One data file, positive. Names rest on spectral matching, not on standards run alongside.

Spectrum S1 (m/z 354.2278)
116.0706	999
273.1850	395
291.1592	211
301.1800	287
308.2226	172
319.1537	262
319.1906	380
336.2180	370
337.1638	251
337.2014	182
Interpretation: Composition C19H32NO5+; not identified further. Observed at 7.8 min.
Annotated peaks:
116.0706: C5H10NO2+
273.1850: C18H25O2+
291.1592: C17H23O4+
301.1800: C19H25O3+
308.2226: C18H30NO3+
319.1906: C19H27O4+
337.2014: C19H29O5+

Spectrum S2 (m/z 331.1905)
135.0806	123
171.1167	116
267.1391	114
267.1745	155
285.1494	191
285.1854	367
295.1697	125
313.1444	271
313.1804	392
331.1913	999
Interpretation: Composition C20H27O4+; not identified further. Observed at 7.8 min.
Annotated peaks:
135.0806: C9H11O+
171.1167: C13H15+
267.1745: C19H23O+
285.1494: C18H21O3+
285.1854: C19H25O2+
295.1697: C20H23O2+
313.1804: C20H25O3+
331.1913: C20H27O4+ (precursor)

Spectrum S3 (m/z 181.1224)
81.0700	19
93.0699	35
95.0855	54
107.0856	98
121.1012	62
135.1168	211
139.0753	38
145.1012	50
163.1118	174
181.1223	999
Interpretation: C11H16O2, seen as [M+H]+. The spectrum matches Dihydroactinidiolide, CC1(C)CCCC2(C)OC(=O)C=C12 (MSI level 2). Compound class: Organoheterocyclic compounds > Benzofurans. Observed at 7.9 min.
Annotated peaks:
81.0700: C6H9+
93.0699: C7H9+
95.0855: C7H11+
107.0856: C8H11+
121.1012: C9H13+
135.1168: C10H15+
139.0753: C8H11O2+
145.1012: C11H13+
163.1118: C11H15O+
181.1223: C11H17O2+ (precursor)

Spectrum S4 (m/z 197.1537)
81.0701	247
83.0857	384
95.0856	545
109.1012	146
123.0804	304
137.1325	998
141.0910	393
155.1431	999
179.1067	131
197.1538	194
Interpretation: Composition C12H21O2+; not identified further. Observed at 7.9 min.
Annotated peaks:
81.0701: C6H9+
83.0857: C6H11+
95.0856: C7H11+
109.1012: C8H13+
123.0804: C8H11O+
137.1325: C10H17+
141.0910: C8H13O2+
155.1431: C10H19O+
197.1538: C12H21O2+ (precursor)

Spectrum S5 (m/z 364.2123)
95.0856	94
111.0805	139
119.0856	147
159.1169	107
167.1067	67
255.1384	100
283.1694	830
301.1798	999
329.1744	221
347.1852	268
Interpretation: Likely formula C20H26O5 ([M+NH4]+, ion C20H30NO5+). Observed at 7.9 min.
Annotated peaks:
95.0856: C7H11+
111.0805: C7H11O+
119.0856: C9H11+
159.1169: C12H15+
167.1067: C10H15O2+
255.1384: C17H19O2+
283.1694: C19H23O2+
301.1798: C19H25O3+
329.1744: C20H25O4+
347.1852: C20H27O5+

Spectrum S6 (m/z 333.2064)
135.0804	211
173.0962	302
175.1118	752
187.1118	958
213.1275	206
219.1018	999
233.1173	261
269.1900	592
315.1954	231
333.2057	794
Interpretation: Composition C20H29O4+; not identified further. Observed at 8.1 min.
Annotated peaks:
135.0804: C9H11O+
173.0962: C12H13O+
175.1118: C12H15O+
187.1118: C13H15O+
213.1275: C15H17O+
219.1018: C13H15O3+
233.1173: C14H17O3+
269.1900: C19H25O+
315.1954: C20H27O3+
333.2057: C20H29O4+ (precursor)

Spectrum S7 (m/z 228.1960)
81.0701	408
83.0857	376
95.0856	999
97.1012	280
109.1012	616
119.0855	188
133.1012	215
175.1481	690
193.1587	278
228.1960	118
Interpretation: Composition C13H26NO2+; not identified further. Likely class: Fatty Acyls. Observed at 8.1 min.
Annotated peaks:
81.0701: C6H9+
83.0857: C6H11+
95.0856: C7H11+
97.1012: C7H13+
109.1012: C8H13+
119.0855: C9H11+
133.1012: C10H13+
175.1481: C13H19+
193.1587: C13H21O+
228.1960: C13H26NO2+ (precursor)

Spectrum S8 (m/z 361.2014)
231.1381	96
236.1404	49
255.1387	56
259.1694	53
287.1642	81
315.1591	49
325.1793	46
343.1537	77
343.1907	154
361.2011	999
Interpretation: Composition C21H29O5+; not identified further. Observed at 8.2 min.
Annotated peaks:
231.1381: C15H19O2+
236.1404: C14H20O3+•
255.1387: C17H19O2+
259.1694: C17H23O2+
287.1642: C18H23O3+
315.1591: C19H23O4+
325.1793: C21H25O3+
343.1907: C21H27O4+
361.2011: C21H29O5+ (precursor)

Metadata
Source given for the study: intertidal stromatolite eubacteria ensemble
MS platform: Q Exactive
Study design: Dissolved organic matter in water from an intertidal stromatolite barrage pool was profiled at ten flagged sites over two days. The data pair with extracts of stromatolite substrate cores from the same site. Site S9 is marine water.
Sample metadata: site: S1; extract: methanol (100%); method: C18 reverse phase, positive ESI, Q Exactive; material: pool water (dissolved organic matter); setting: stromatolite barrage pool
Title: South African (Nov 2018) stromatolites Dissolved Organic Matter analysis of Schoenmakerskop barrage pool
Repository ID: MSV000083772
